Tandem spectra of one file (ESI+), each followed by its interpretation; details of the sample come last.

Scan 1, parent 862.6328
184.0733 100 C5H15NO4P+
862.6312 6 C50H89NO8P+ (precursor)
Result: Ion C50H89NO8P+, likely [M+H]+ of C50H88NO8P; structure open. RT = 532 s CE 22.5.

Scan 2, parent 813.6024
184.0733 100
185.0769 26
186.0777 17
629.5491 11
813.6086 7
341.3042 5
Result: Unknown. RT = 529 s CE 22.5.

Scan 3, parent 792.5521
651.5348 100 C43H71O4+
95.0855 4
341.3047 4
81.0699 3
91.0542 3
109.1012 3
71.0856 3
93.0699 3
131.0855 2
57.0702 2
Result: Fragments are those of a phosphatidylethanolamine. Mass fits PE 40:6, C45H78NO8P, as [M+H]+. RT = 528 s CE 22.5.

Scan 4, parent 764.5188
184.0733 100
185.0769 39
186.0778 36
623.5002 9 C39H68NaO4+
187.0812 7
164.0082 6 C2H8NNaO4P+
579.5341 5
721.4749 3
86.0963 2
Result: Ion formula C41H76NNaO8P+; adduct and structure open. Likely class: Glycerophospholipids. Another ion of the same compound would help confirm this. RT = 528 s CE 22.5.

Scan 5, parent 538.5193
264.2684 100 C18H34N+
520.5090 15 C34H66NO2+ (H2O lost)
282.2789 13 C18H36NO+
252.2685 9 C17H34N+
502.4984 4 C34H64NO+ (2 H2O lost)
490.4992 2
Result: Lipid: Cer 18:1;O2/16:0 (C34H67NO3, [M+H]+). RT = 528 s CE 22.5.

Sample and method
Organism or sample type: Homo sapiens
Instrument: Thermo Q Exactive Orbitrap
This injection: strain: HepG2; time: 24 h; method: Reversed phase; Acquity CSH C18 (100 x 2.1mm, 1.7um); treatment: untreated control; material: HepG2 cells
Project: Monophasic lipidomics extraction in cancer cell line
